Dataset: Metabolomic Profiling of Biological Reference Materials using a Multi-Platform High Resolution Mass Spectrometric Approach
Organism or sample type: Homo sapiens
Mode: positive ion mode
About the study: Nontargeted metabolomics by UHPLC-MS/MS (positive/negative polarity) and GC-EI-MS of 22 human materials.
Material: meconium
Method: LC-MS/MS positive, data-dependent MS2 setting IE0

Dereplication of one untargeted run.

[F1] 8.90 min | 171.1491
* 55.055[3] <C4H7+ loss of C5H12N2O>
* 56.919[1]
* 63.084[1]
* 72.044[24] <C3H6NO+ loss of C6H13N>
* 79.054[2]
* 81.070[1]
* 82.975[1]
* 83.085[6] <C6H11+ loss of C3H8N2O>
* 89.071[52] <C3H9N2O+ loss of C6H10>
* 92.079[1]
* 97.007[2]
* 107.049[2]
* 111.044[2]
* 125.060[3]
* 125.096[1]
* 128.062[1]
* 129.070[2]
* 130.008[2]
* 135.044[3]
* 143.085[5]
* 148.018[3]
* 153.054[2]
* 153.069[1]
* 156.093[1]
* 171.149[100] <C9H19N2O+ (precursor)>
-> C9H19N2O+; most likely C9H18N2O as [M+H]+. No structure assigned.
Ranked candidates for C9H18N2O [M+H]+: 37% 3-Cyclohexyl-1,1-dimethylurea, CN(C)C(=O)NC1CCCCC1; 63% other

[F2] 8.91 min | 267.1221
* 79.054[8] <C6H7+ loss of C8H12O5>
* 81.070[6] <C6H9+ loss of C8H10O5>
* 85.028[5] <C4H5O2+ loss of C10H14O3>
* 93.070[8] <C7H9+ loss of C7H10O5>
* 105.070[6] <C8H9+ loss of C6H10O5>
* 107.049[7] <C7H7O+ loss of C7H12O4>
* 121.065[36] <C8H9O+ loss of C6H10O4>
* 129.054[6] <C6H9O3+ loss of C8H10O2>
* 137.060[5] <C8H9O2+ loss of C6H10O3>
* 143.086[9] <C11H11+ loss of C3H8O5>
* 147.080[6] <C10H11O+ loss of C4H8O4>
* 149.060[10] <C9H9O2+ loss of C5H10O3>
* 157.101[10] <C12H13+ loss of C2H6O5>
* 161.096[7] <C11H13O+ loss of C3H6O4>
* 163.075[6] <C10H11O2+ loss of C4H8O3>
* 171.080[10] <C12H11O+ loss of C2H8O4>
* 175.111[6] <C12H15O+ loss of C2H4O4>
* 185.096[20] <C13H13O+ loss of CH6O4>
* 187.112[6] <C13H15O+ loss of CH4O4>
* 189.091[14] <C12H13O2+ loss of C2H6O3>
* 203.107[33] <C13H15O2+ loss of CH2O2 + H2O>
* 207.101[31] <C12H15O3+ loss of C2H4O2>
* 213.091[9] <C14H13O2+ loss of 3 H2O>
* 221.117[21] <C13H17O3+ loss of CH2O2>
* 231.102[27] <C14H15O3+ loss of 2 H2O>
* 249.112[30] <C14H17O4+ loss of H2O>
* 249.163[8]
* 267.122[100] <C14H19O5+ (precursor)>
-> The ion is C14H19O5+.

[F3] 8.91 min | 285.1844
* 67.054[5] <C5H7+>
* 81.070[26] <C6H9+>
* 93.070[5] <C7H9+ loss of C12H16O2>
* 95.086[3] <C7H11+ loss of C12H14O2>
* 105.070[4] <C8H9+ loss of C11H16O2>
* 107.086[5] <C8H11+ loss of C11H14O2>
* 121.065[5] <C8H9O+ loss of C11H16O>
* 131.085[5] <C10H11+ loss of C9H14O2>
* 133.101[6] <C10H13+ loss of C9H12O2>
* 135.080[4] <C9H11O+ loss of C10H14O>
* 145.101[6] <C11H13+ loss of C8H12O2>
* 147.080[4] <C10H11O+ loss of C9H14O>
* 157.101[11] <C12H13+ loss of C7H12O2>
* 159.117[7] <C12H15+ loss of C7H10O2>
* 185.133[4] <C14H17+ loss of C5H8O2>
* 197.133[5] <C15H17+ loss of C4H8O2>
* 199.148[4] <C15H19+ loss of C4H6O2>
* 201.127[5] <C14H17O+ loss of C5H8O>
* 211.147[3] <C16H19+ loss of C3H6O2>
* 223.147[3] <C17H19+ loss of C2H6O2>
* 225.163[5] <C17H21+ loss of C2H4O2>
* 231.102[4]
* 239.180[12] <C18H23+ loss of CH2O2>
* 243.174[4] <C17H23O+ loss of C2H2O>
* 244.079[3]
* 249.164[11] <C19H21+ loss of 2 H2O>
* 267.174[25] <C19H23O+ loss of H2O>
* 285.184[100] <C19H25O2+ (precursor)>
-> The ion is C19H25O2+. May be an in-source fragment.

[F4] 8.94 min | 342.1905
* 60.081[11] <C3H10N+>
* 85.028[14] <C4H5O2+>
* 103.039[2]
* 107.085[5] <C8H11+>
* 123.080[2]
* 125.023[1]
* 135.080[3] <C9H11O+>
* 144.102[3]
* 153.090[3]
* 163.076[1]
* 165.054[2]
* 166.058[2]
* 181.086[3]
* 199.096[1]
* 237.112[6] <C13H17O4+ loss of C4H11NO2>
* 265.107[74] <C14H17O5+ loss of C3H11NO>
* 283.118[3] <C14H19O6+ loss of C3H9N>
* 325.165[1]
* 342.191[100] <C17H28NO6+ (precursor)>
-> Best ion formula, uncertain: C17H28NO6+.

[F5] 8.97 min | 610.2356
* 70.065[5] <C4H8N+>
* 126.022[48] <C2H8NO3S+>
* 173.096[4]
* 208.063[18] <C7H14NO4S+>
* 209.132[8] <C16H17+>
* 303.212[5] <C23H27+>
* 305.227[8] <C23H29+>
* 315.209[27]
* 319.791[6]
* 321.221[32] <C23H29O+>
* 323.236[6] <C23H31O+>
* 331.206[13] <C24H27O+>
* 333.221[100] <C24H29O+>
* 339.232[14] <C23H31O2+>
* 349.216[10] <C24H29O2+>
* 351.231[42] <C24H31O2+>
* 369.241[9]
* 446.235[35] <C25H36NO4S+ loss of CH8O7S>
* 458.236[76]
* 464.246[61] <C25H38NO5S+ loss of CH6O6S>
* 476.246[56]
* 494.257[51]
* 512.270[22] <C26H42NO7S+ loss of H2O4S>
* 559.969[5]
-> C26H44NO11S2+; most likely C26H43NO11S2 as [M+H]+. No structure assigned. Class: Steroids and steroid derivatives.
